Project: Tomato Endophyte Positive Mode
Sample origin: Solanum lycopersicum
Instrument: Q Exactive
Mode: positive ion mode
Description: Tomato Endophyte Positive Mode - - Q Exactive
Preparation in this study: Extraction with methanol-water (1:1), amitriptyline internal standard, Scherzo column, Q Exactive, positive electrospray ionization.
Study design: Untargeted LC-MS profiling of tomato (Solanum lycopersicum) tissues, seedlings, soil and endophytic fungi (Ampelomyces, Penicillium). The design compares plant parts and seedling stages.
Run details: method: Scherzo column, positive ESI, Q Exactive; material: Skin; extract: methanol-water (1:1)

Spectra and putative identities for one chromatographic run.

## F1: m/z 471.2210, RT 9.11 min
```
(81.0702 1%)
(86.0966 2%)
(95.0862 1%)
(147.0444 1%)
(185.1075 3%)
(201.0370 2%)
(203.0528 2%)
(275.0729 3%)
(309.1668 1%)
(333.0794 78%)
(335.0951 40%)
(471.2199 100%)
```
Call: Likely formula C21H36O10 ([M+Na]+, ion C21H36NaO10+). Estimated probability 0.99.
Possible structures for C21H36O10 [M+Na]+ (probability): CC(C)=CCCC(C)=CCOC1OC(COC2OC(CO)C(O)C2O)C(O)C(O)C1O 9%; Linalyl beta-vicianoside, C=CC(C)(CCC=C(C)C)OC1OC(COC2OCC(O)C(O)C2O)C(O)C(O)C1O 6%; C=CC(C)(CCC=C(C)C)OC1OC(COC2OC(CO)C(O)C2O)C(O)C(O)C1O 5%; C=CC(C)(CCC=C(C)C)OC1OC(COC2OCC(O)(CO)C2O)C(O)C(O)C1O 4%; none of these 76%
Assigned peaks: 333.0794 C11H18NaO10+ (loss of C10H18); 335.0951 C11H20NaO10+ (loss of C10H16); 471.2199 C21H36NaO10+ (precursor)

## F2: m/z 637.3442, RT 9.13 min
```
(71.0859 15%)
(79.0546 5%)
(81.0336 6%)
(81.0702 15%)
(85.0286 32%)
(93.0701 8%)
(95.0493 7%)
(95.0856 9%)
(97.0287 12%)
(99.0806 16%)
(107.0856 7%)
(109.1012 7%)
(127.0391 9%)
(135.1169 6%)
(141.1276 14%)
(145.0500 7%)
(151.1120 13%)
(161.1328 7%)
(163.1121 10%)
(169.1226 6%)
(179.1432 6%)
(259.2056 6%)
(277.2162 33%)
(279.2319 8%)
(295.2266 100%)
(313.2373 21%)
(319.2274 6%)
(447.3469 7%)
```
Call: The ion is C30H53O14+. Estimated probability 0.95.
Assigned peaks: 71.0859 C5H11+; 79.0546 C6H7+; 81.0336 C5H5O+; 81.0702 C6H9+; 85.0286 C4H5O2+; 93.0701 C7H9+; 95.0493 C6H7O+; 95.0856 C7H11+; 97.0287 C5H5O2+; 99.0806 C6H11O+; 107.0856 C8H11+; 109.1012 C8H13+; 127.0391 C6H7O3+; 135.1169 C10H15+; 141.1276 C9H17O+; 145.0500 C6H9O4+; 151.1120 C10H15O+; 161.1328 C12H17+; 163.1121 C11H15O+; 169.1226 C10H17O2+; 179.1432 C12H19O+; 259.2056 C18H27O+; 277.2162 C18H29O2+; 279.2319 C18H31O2+; 295.2266 C18H31O3+; 313.2373 C18H33O4+; 319.2274 C20H31O3+; 447.3469 C28H47O4+ (loss of C2H6O10)

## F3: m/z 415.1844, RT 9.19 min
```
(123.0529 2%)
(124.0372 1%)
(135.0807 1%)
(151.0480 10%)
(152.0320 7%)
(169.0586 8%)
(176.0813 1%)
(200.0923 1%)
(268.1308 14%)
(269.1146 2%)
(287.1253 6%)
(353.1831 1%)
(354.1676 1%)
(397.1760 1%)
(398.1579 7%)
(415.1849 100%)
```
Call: Likely formula C20H28N2O6 ([M+Na]+, ion C20H28N2NaO6+). Estimated probability 0.99.
Possible structures for C20H28N2O6 [M+Na]+ (probability): CC(C=CC1(O)C(C)=CC(=O)CC1(C)C)=CC(=O)NC(CCC(N)=O)C(=O)O 45%; none of these 55%
Assigned peaks: 123.0529 C4H8N2NaO+; 124.0372 C4H7NNaO2+; 135.0807 C9H11O+; 151.0480 C5H8N2NaO2+; 152.0320 C5H7NNaO3+; 169.0586 C5H10N2NaO3+; 200.0923 C9H14NO4+; 268.1308 C15H19NNaO2+ (loss of C5H9NO4); 353.1831 C19H26N2NaO3+ (loss of CH2O3); 354.1676 C19H25NNaO4+ (loss of CH3NO2); 398.1579 C20H25NNaO6+ (loss of NH3); 415.1849 C20H28N2NaO6+ (precursor)

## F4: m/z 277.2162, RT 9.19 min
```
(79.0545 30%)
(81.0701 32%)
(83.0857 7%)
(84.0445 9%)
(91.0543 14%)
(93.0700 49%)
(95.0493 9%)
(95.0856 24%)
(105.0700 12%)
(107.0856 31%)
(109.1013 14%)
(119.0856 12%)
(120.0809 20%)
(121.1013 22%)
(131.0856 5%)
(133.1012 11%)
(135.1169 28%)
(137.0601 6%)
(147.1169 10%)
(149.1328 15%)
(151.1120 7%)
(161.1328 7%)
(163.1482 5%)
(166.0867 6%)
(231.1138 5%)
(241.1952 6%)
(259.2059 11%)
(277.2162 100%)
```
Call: C18H28O2, seen as [M+H]+: FA 18:4. Co-elutes with F2, which gives this ion as a fragment: possibly formed in the source.
Assigned peaks: 79.0545 C6H7+ (loss of C12H22O2); 81.0701 C6H9+ (loss of C12H20O2); 83.0857 C6H11+ (loss of C12H18O2); 91.0543 C7H7+ (loss of C11H22O2); 93.0700 C7H9+ (loss of C11H20O2); 95.0493 C6H7O+ (loss of C12H22O); 95.0856 C7H11+ (loss of C11H18O2); 105.0700 C8H9+ (loss of C10H20O2); 107.0856 C8H11+ (loss of C10H18O2); 109.1013 C8H13+ (loss of C10H16O2); 119.0856 C9H11+ (loss of C9H18O2); 121.1013 C9H13+ (loss of C9H16O2); 131.0856 C10H11+ (loss of C8H18O2); 133.1012 C10H13+ (loss of C8H16O2); 135.1169 C10H15+ (loss of C8H14O2); 147.1169 C11H15+ (loss of C7H14O2); 149.1328 C11H17+ (loss of C7H12O2); 151.1120 C10H15O+ (loss of C8H14O); 161.1328 C12H17+ (loss of C6H12O2); 163.1482 C12H19+ (loss of C6H10O2); 259.2059 C18H27O+ (loss of H2O); 277.2162 C18H29O2+ (precursor)

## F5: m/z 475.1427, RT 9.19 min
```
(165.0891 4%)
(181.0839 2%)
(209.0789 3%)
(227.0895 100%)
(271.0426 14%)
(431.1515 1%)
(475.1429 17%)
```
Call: Likely formula C18H28O13 ([M+Na]+, ion C18H28NaO13+). Estimated probability 0.98.
Assigned peaks: 227.0895 C9H16NaO5+; 271.0426 C9H12NaO8+; 475.1429 C18H28NaO13+ (precursor)

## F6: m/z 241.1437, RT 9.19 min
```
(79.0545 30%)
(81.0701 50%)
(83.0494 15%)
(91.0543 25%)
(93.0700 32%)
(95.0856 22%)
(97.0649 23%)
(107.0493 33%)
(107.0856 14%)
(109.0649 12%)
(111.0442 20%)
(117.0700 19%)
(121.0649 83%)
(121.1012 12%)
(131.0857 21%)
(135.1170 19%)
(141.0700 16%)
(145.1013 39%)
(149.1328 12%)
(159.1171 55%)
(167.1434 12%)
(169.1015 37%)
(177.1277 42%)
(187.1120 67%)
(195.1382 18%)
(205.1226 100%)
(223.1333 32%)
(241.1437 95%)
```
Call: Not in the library, but it fragments like Isolactarorufin (CC1(C)CC2C(C1)C(C)(O)C13CC1(COC3=O)C2O) offset by -26.0157 = -C2H2. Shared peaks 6, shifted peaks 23. That gives C13H20O4 ([M+H]+). Treat the relationship as a lead only.
Assigned peaks: 79.0545 C6H7+ (loss of C7H14O4); 81.0701 C6H9+ (loss of C7H12O4); 91.0543 C7H7+ (loss of C6H14O4); 93.0700 C7H9+ (loss of C6H12O4); 95.0856 C7H11+ (loss of C6H10O4); 107.0493 C7H7O+ (loss of C6H14O3); 107.0856 C8H11+ (loss of C5H10O4); 109.0649 C7H9O+ (loss of C6H12O3); 117.0700 C9H9+ (loss of C4H12O4); 121.0649 C8H9O+ (loss of C5H12O3); 121.1012 C9H13+ (loss of C4H8O4); 131.0857 C10H11+ (loss of C3H10O4); 135.1170 C10H15+ (loss of C3H6O4); 141.0700 C11H9+ (loss of C2H12O4); 145.1013 C11H13+ (loss of C2H8O4); 149.1328 C11H17+ (loss of C2H4O4); 159.1171 C12H15+ (loss of CH6O4); 169.1015 C13H13+ (loss of H8O4); 177.1277 C12H17O+ (loss of CH2O2 + H2O); 187.1120 C13H15O+ (loss of 3 H2O); 195.1382 C12H19O2+ (loss of CH2O2); 205.1226 C13H17O2+ (loss of 2 H2O); 223.1333 C13H19O3+ (loss of H2O); 241.1437 C13H21O4+ (precursor)

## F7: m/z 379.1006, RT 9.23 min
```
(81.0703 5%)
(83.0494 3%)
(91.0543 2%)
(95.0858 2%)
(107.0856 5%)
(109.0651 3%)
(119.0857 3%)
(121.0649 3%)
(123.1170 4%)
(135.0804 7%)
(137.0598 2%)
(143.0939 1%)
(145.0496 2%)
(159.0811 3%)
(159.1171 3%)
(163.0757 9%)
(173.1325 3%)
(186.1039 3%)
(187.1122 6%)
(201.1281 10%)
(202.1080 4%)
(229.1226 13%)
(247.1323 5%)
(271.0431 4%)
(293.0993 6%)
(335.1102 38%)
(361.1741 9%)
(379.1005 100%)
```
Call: Likely formula C16H20O9 ([M+Na]+, ion C16H20NaO9+). Estimated probability 0.96.
Possible structures for C16H20O9 [M+Na]+ (probability): O=C(O)CC(=O)OCC1OC(OCc2ccccc2)C(O)C(O)C1O 19%; Cc1ccc(OC2OC(COC(=O)CC(=O)O)C(O)C(O)C2O)cc1 (in silico) 5%; none of these 76%
Assigned peaks: 81.0703 C6H9+; 83.0494 C5H7O+; 91.0543 C7H7+; 95.0858 C7H11+; 107.0856 C8H11+; 109.0651 C7H9O+; 119.0857 C9H11+; 121.0649 C8H9O+; 123.1170 C9H15+; 135.0804 C9H11O+; 145.0496 C6H9O4+; 159.0811 C11H11O+; 159.1171 C12H15+; 163.0757 C10H11O2+; 173.1325 C13H17+; 187.1122 C13H15O+ (loss of C3H5NaO8); 271.0431 C9H12NaO8+ (loss of C7H8O); 293.0993 C13H18NaO6+ (loss of C3H2O3); 335.1102 C15H20NaO7+ (loss of CO2); 379.1005 C16H20NaO9+ (precursor)

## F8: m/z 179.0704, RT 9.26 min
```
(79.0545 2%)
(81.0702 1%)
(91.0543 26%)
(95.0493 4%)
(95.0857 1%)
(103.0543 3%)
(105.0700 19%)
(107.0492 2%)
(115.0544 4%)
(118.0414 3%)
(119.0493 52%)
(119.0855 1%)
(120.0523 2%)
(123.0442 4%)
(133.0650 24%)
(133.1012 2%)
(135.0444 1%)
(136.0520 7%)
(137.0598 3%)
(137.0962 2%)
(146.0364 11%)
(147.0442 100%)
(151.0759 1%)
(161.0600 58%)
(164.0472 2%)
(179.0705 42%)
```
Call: C10H10O3, seen as [M+H]+. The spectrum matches Coniferyl aldehyde, c1(OC)cc(C=CC=O)ccc1O (MSI level 2).
Assigned peaks: 79.0545 C6H7+ (loss of C4H4O3); 91.0543 C7H7+ benzyl/tropylium; 95.0493 C6H7O+ (loss of C4H4O2); 103.0543 C8H7+ (loss of C2H4O3); 105.0700 C8H9+ (loss of C2H2O3); 115.0544 C9H7+ (loss of CH2O2 + H2O); 119.0493 C8H7O+ (loss of C2H4O2); 123.0442 C7H7O2+ from *c1ccc(O)c(OC)c1; 133.0650 C9H9O+ (loss of CH2O2); 135.0444 C8H7O2+ (loss of C2H4O); 137.0598 C8H9O2+ (loss of C2H2O); 146.0364 C9H6O2+•; 147.0442 C9H7O2+ coumaroyl acylium; 161.0600 C10H9O2+ (loss of H2O); 179.0705 C10H11O3+ (precursor)

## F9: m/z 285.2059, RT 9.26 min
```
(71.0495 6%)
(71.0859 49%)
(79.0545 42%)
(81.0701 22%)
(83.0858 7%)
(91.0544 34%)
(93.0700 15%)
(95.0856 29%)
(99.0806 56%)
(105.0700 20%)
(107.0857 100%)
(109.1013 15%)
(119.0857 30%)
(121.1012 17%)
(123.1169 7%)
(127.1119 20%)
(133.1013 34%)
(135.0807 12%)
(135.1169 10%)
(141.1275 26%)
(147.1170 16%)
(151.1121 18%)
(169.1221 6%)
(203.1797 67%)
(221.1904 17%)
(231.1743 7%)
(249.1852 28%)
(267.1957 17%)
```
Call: Likely formula C16H28O4 ([M+H]+, ion C16H29O4+). Estimated probability 0.81.
Assigned peaks: 71.0495 C4H7O+; 71.0859 C5H11+; 79.0545 C6H7+; 81.0701 C6H9+; 83.0858 C6H11+; 91.0544 C7H7+ (loss of C9H22O4); 93.0700 C7H9+ (loss of C9H20O4); 95.0856 C7H11+ (loss of C9H18O4); 99.0806 C6H11O+ (loss of C10H18O3); 105.0700 C8H9+ (loss of C8H20O4); 107.0857 C8H11+ (loss of C8H18O4); 109.1013 C8H13+ (loss of C8H16O4); 119.0857 C9H11+ (loss of C7H18O4); 121.1012 C9H13+ (loss of C7H16O4); 123.1169 C9H15+ (loss of C7H14O4); 127.1119 C8H15O+ (loss of C8H14O3); 133.1013 C10H13+ (loss of C6H16O4); 135.0807 C9H11O+ (loss of C7H18O3); 135.1169 C10H15+ (loss of C6H14O4); 141.1275 C9H17O+ (loss of C7H12O3); 147.1170 C11H15+ (loss of C5H14O4); 151.1121 C10H15O+ (loss of C6H14O3); 169.1221 C10H17O2+ (loss of C6H12O2); 203.1797 C15H23+ (loss of CH6O4); 221.1904 C15H25O+ (loss of CH2O2 + H2O); 231.1743 C16H23O+ (loss of 3 H2O); 249.1852 C16H25O2+ (loss of 2 H2O); 267.1957 C16H27O3+ (loss of H2O)

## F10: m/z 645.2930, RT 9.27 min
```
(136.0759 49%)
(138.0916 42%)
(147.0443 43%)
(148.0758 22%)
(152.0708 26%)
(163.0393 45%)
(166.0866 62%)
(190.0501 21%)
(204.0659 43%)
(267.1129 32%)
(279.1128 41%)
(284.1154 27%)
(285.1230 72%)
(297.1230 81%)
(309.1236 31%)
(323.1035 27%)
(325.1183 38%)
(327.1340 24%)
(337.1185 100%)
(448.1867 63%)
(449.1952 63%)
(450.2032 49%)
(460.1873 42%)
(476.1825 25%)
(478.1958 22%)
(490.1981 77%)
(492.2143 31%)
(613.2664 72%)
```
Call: Likely formula C35H40N4O8 ([M+H]+, ion C35H41N4O8+). Class: Tetrapyrroles and derivatives. Estimated probability 0.99.
Possible structures for C35H40N4O8 [M+H]+ (probability): C=CC1=C(C)C(Cc2[nH]c(C3c4[nH]c(Cc5[nH]c(C=O)c(C)c5CCO)c(C)c4C(=O)C3C(=O)OC)c(CCC(=O)O)c2C)NC1=O 30%; none of these 70%
Assigned peaks: 136.0759 C8H10NO+; 138.0916 C8H12NO+; 147.0443 C9H7O2+; 148.0758 C9H10NO+; 152.0708 C8H10NO2+; 163.0393 C9H7O3+; 166.0866 C9H12NO2+; 190.0501 C10H8NO3+; 204.0659 C11H10NO3+; 267.1129 C16H15N2O2+; 279.1128 C17H15N2O2+; 284.1154 C16H16N2O3+•; 285.1230 C16H17N2O3+; 297.1230 C17H17N2O3+; 309.1236 C18H17N2O3+; 323.1035 C18H15N2O4+; 325.1183 C18H17N2O4+; 327.1340 C18H19N2O4+; 337.1185 C19H17N2O4+; 448.1867 C25H26N3O5+ (loss of C10H15NO3); 450.2032 C25H28N3O5+ (loss of C10H13NO3); 460.1873 C26H26N3O5+ (loss of C9H15NO3); 476.1825 C26H26N3O6+ (loss of C9H15NO2); 478.1958 C26H28N3O6+ (loss of C9H13NO2); 490.1981 C27H28N3O6+ (loss of C8H13NO2); 492.2143 C27H30N3O6+ (loss of C8H11NO2); 613.2664 C34H37N4O7+ (loss of CH4O)

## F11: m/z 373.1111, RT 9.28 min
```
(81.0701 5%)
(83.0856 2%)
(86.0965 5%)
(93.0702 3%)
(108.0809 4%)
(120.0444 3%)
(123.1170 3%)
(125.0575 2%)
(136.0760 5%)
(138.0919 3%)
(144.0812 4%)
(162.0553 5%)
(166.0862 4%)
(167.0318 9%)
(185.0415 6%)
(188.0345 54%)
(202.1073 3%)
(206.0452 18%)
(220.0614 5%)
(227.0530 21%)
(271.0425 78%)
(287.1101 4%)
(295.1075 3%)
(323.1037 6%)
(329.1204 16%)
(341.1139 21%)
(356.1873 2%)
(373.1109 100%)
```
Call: Likely formula C14H22O10 ([M+Na]+, ion C14H22NaO10+). Estimated probability 0.98.
Possible structures for C14H22O10 [M+Na]+ (probability): CC(C)CC(=O)OC1OC(COC(=O)CC(=O)O)C(O)C(O)C1O (in silico) 9%; CCC(C)C(=O)OC1OC(COC(=O)CC(=O)O)C(O)C(O)C1O (in silico) 4%; none of these 87%
Assigned peaks: 81.0701 C6H9+; 167.0318 C6H8NaO4+; 185.0415 C6H10NaO5+ (loss of C8H12O5); 227.0530 C8H12NaO6+ (loss of C6H10O4); 271.0425 C9H12NaO8+ (loss of C5H10O2); 287.1101 C11H20NaO7+ (loss of C3H2O3); 329.1204 C13H22NaO8+ (loss of CO2); 373.1109 C14H22NaO10+ (precursor)

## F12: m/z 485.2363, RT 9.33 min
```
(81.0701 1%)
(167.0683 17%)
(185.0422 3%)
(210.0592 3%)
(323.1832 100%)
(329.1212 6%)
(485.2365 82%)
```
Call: Likely formula C22H38O10 ([M+Na]+, ion C22H38NaO10+). Class: Fatty Acyls. Estimated probability 0.94.
Assigned peaks: 167.0683 C7H12NaO3+; 323.1832 C16H28NaO5+ (loss of C6H10O5); 329.1212 C13H22NaO8+ (loss of C9H16O2); 485.2365 C22H38NaO10+ (precursor)

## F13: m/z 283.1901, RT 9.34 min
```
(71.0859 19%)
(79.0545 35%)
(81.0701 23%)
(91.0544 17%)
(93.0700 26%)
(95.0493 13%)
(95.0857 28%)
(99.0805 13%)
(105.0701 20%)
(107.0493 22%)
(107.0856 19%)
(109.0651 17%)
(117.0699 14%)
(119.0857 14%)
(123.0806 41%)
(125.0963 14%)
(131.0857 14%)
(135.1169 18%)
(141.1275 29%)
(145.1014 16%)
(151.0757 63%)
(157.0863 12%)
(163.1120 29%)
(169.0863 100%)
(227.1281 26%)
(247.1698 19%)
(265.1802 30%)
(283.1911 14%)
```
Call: Likely formula C16H26O4 ([M+H]+, ion C16H27O4+). Estimated probability 0.78.
Assigned peaks: 71.0859 C5H11+; 79.0545 C6H7+; 81.0701 C6H9+; 91.0544 C7H7+ (loss of C9H20O4); 93.0700 C7H9+ (loss of C9H18O4); 95.0493 C6H7O+ (loss of C10H20O3); 95.0857 C7H11+ (loss of C9H16O4); 99.0805 C6H11O+ (loss of C10H16O3); 105.0701 C8H9+ (loss of C8H18O4); 107.0493 C7H7O+ (loss of C9H20O3); 107.0856 C8H11+ (loss of C8H16O4); 109.0651 C7H9O+ (loss of C9H18O3); 117.0699 C9H9+ (loss of C7H18O4); 119.0857 C9H11+ (loss of C7H16O4); 123.0806 C8H11O+ (loss of C8H16O3); 125.0963 C8H13O+ (loss of C8H14O3); 131.0857 C10H11+ (loss of C6H16O4); 135.1169 C10H15+ (loss of C6H12O4); 141.1275 C9H17O+ (loss of C7H10O3); 145.1014 C11H13+ (loss of C5H14O4); 151.0757 C9H11O2+ (loss of C7H16O2); 157.0863 C8H13O3+ (loss of C8H14O); 163.1120 C11H15O+ (loss of C5H12O3); 169.0863 C9H13O3+ (loss of C7H14O); 227.1281 C12H19O4+ (loss of C4H8); 247.1698 C16H23O2+ (loss of 2 H2O); 265.1802 C16H25O3+ (loss of H2O); 283.1911 C16H27O4+ (precursor)

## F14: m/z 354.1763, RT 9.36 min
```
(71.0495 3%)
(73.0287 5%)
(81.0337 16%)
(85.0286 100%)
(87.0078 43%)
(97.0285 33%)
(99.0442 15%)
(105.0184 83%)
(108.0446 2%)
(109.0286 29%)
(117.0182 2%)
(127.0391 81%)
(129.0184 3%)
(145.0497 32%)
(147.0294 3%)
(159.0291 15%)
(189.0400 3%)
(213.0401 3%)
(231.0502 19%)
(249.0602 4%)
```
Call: Likely formula C14H24O9 ([M+NH4]+, ion C14H28NO9+). Class: Fatty Acyls. Estimated probability 1.00.
Possible structures for C14H24O9 [M+NH4]+ (probability): CC(C)CCOC1OC(COC(=O)CC(=O)O)C(O)C(O)C1O (in silico) 7%; CCCCCOC1OC(COC(=O)CC(=O)O)C(O)C(O)C1O (in silico) 5%; none of these 88%
Assigned peaks: 73.0287 C3H5O2+; 81.0337 C5H5O+; 85.0286 C4H5O2+; 87.0078 C3H3O3+; 97.0285 C5H5O2+; 99.0442 C5H7O2+; 105.0184 C3H5O4+; 109.0286 C6H5O2+; 127.0391 C6H7O3+; 145.0497 C6H9O4+; 159.0291 C6H7O5+ (loss of C8H21NO4)

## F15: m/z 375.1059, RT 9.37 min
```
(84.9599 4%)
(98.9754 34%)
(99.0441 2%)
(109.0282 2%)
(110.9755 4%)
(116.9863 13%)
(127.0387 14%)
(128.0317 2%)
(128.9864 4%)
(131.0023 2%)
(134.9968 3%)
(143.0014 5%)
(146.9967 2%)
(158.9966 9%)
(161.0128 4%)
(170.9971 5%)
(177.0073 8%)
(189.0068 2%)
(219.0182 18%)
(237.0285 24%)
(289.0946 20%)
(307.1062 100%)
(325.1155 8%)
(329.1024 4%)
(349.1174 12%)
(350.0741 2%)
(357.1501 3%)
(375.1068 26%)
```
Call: Unknown.

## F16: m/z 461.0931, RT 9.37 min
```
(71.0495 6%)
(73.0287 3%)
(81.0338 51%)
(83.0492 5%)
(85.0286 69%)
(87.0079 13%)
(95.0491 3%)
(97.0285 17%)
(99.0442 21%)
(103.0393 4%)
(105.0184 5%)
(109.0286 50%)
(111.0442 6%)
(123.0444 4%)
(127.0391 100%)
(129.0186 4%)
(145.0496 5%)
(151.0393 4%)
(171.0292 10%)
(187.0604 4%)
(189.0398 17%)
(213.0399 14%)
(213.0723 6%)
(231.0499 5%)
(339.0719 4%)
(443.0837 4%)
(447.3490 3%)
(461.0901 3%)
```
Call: Tentative composition C18H21O14+. Estimated probability 0.75.
Assigned peaks: 71.0495 C4H7O+; 81.0338 C5H5O+; 83.0492 C5H7O+; 85.0286 C4H5O2+; 87.0079 C3H3O3+; 97.0285 C5H5O2+; 99.0442 C5H7O2+; 103.0393 C4H7O3+; 105.0184 C3H5O4+; 109.0286 C6H5O2+; 111.0442 C6H7O2+; 123.0444 C7H7O2+; 127.0391 C6H7O3+; 145.0496 C6H9O4+; 171.0292 C7H7O5+; 189.0398 C7H9O6+; 213.0399 C9H9O6+; 231.0499 C9H11O7+; 339.0719 C15H15O9+ (loss of C3H6O5); 461.0901 C18H21O14+ (precursor)

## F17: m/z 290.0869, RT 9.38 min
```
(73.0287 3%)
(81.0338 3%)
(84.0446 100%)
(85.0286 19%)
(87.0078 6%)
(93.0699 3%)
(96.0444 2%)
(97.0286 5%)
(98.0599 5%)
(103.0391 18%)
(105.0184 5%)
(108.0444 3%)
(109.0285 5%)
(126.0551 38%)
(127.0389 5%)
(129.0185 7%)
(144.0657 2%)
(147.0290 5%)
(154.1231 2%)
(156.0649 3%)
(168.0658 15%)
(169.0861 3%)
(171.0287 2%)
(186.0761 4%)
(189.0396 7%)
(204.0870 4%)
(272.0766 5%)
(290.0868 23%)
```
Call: The ion is C11H16NO8+. Estimated probability 0.98.
Assigned peaks: 84.0446 C4H6NO+; 85.0286 C4H5O2+; 87.0078 C3H3O3+; 97.0286 C5H5O2+ (loss of C6H11NO6); 98.0599 C5H8NO+ (loss of C6H8O7); 103.0391 C4H7O3+ (loss of C7H9NO5); 105.0184 C3H5O4+ (loss of C8H11NO4); 109.0285 C6H5O2+ (loss of C5H11NO6); 126.0551 C6H8NO2+ (loss of C5H8O6); 127.0389 C6H7O3+ (loss of C5H9NO5); 129.0185 C5H5O4+ (loss of C6H11NO4); 147.0290 C5H7O5+ (loss of C6H9NO3); 168.0658 C8H10NO3+ (loss of C3H6O5); 189.0396 C7H9O6+ (loss of C4H7NO2); 204.0870 C8H14NO5+ (loss of C3H2O3); 272.0766 C11H14NO7+ (loss of H2O); 290.0868 C11H16NO8+ (precursor)

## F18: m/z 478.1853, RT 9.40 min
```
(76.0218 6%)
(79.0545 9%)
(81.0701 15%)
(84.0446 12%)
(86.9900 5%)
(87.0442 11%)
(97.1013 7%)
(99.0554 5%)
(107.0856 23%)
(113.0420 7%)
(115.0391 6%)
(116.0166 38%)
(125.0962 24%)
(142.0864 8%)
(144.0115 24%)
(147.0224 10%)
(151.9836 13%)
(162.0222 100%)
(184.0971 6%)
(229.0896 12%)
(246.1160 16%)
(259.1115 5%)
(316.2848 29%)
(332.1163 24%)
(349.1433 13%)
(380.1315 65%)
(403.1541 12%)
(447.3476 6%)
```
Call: Likely formula C19H31N3O9S ([M+H]+, ion C19H32N3O9S+). Class: Carboxylic acids and derivatives. Estimated probability 0.97.
Possible structures for C19H31N3O9S [M+H]+ (probability): NC(CCC(=O)NC(CSC1CC(=O)OC1CCCCCO)C(=O)NCC(=O)O)C(=O)O (in silico) 12%; none of these 88%
Assigned peaks: 76.0218 C2H6NS+; 79.0545 C6H7+; 81.0701 C6H9+; 84.0446 C4H6NO+; 86.9900 C3H3OS+; 87.0442 C4H7O2+; 97.1013 C7H13+; 99.0554 C4H7N2O+; 107.0856 C8H11+; 113.0420 C6H9S+; 115.0391 C5H7O3+; 116.0166 C4H6NOS+; 125.0962 C8H13O+; 142.0864 C7H12NO2+; 144.0115 C5H6NO2S+; 151.9836 C2H2NO7+; 162.0222 C5H8NO3S+; 184.0971 C9H14NO3+; 229.0896 C11H17O3S+; 246.1160 C11H20NO3S+; 332.1163 C14H22NO6S+ (loss of C5H10N2O3); 349.1433 C14H25N2O6S+ (loss of C5H7NO3); 403.1541 C17H27N2O7S+ (loss of C2H5NO2)

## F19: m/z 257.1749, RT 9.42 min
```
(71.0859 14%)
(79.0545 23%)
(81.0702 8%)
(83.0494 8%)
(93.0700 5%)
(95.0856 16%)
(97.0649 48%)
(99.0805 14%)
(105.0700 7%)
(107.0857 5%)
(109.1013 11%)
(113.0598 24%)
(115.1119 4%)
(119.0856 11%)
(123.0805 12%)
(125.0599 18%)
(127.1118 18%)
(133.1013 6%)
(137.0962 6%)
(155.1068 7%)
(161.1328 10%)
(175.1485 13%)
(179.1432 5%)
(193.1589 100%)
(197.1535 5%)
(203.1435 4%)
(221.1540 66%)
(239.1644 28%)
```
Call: Likely formula C14H24O4 ([M+H]+, ion C14H25O4+). Estimated probability 0.93.
Assigned peaks: 71.0859 C5H11+ (loss of C9H14O4); 79.0545 C6H7+ (loss of C8H18O4); 81.0702 C6H9+ (loss of C8H16O4); 83.0494 C5H7O+ (loss of C9H18O3); 93.0700 C7H9+ (loss of C7H16O4); 95.0856 C7H11+ (loss of C7H14O4); 97.0649 C6H9O+ (loss of C8H16O3); 99.0805 C6H11O+ (loss of C8H14O3); 105.0700 C8H9+ (loss of C6H16O4); 107.0857 C8H11+ (loss of C6H14O4); 109.1013 C8H13+ (loss of C6H12O4); 113.0598 C6H9O2+ (loss of C8H16O2); 115.1119 C7H15O+ (loss of C7H10O3); 119.0856 C9H11+ (loss of C5H14O4); 123.0805 C8H11O+ (loss of C6H14O3); 125.0599 C7H9O2+ (loss of C7H16O2); 127.1118 C8H15O+ (loss of C6H10O3); 133.1013 C10H13+ (loss of C4H12O4); 137.0962 C9H13O+ (loss of C5H12O3); 155.1068 C9H15O2+ (loss of C5H10O2); 161.1328 C12H17+ (loss of C2H8O4); 175.1485 C13H19+ (loss of CH6O4); 179.1432 C12H19O+ (loss of C2H6O3); 193.1589 C13H21O+ (loss of CH2O2 + H2O); 197.1535 C12H21O2+ (loss of C2H4O2); 203.1435 C14H19O+ (loss of 3 H2O); 221.1540 C14H21O2+ (loss of 2 H2O); 239.1644 C14H23O3+ (loss of H2O)

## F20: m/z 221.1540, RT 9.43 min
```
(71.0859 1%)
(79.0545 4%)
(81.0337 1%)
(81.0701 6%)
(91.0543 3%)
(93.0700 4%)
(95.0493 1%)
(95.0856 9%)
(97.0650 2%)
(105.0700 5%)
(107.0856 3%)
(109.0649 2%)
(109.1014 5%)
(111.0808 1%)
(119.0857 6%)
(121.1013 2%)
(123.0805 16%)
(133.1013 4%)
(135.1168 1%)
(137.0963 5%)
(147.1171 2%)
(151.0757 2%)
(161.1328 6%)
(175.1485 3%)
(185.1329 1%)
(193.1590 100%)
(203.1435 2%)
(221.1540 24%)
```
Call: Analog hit: Safranal | CC1=C(C=O)C(C)(C)CC=C1 | [M+H]+ | delta +70.0419 | +C4H6O. (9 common, 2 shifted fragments) So [M+H]+ of C14H20O2. Treat the relationship as a lead only. Co-elutes with F19, which gives this ion as a fragment: possibly formed in the source.
Assigned peaks: 81.0701 C6H9+ (loss of C8H12O2); 93.0700 C7H9+ (loss of C7H12O2); 95.0856 C7H11+ (loss of C7H10O2); 105.0700 C8H9+ (loss of C6H12O2); 107.0856 C8H11+ (loss of C6H10O2); 109.0649 C7H9O+ (loss of C7H12O); 109.1014 C8H13+ (loss of C6H8O2); 121.1013 C9H13+ (loss of C5H8O2); 123.0805 C8H11O+ (loss of C6H10O); 133.1013 C10H13+ (loss of C4H8O2); 137.0963 C9H13O+ (loss of C5H8O); 193.1590 C13H21O+ (loss of CO); 203.1435 C14H19O+ (loss of H2O); 221.1540 C14H21O2+ (precursor)
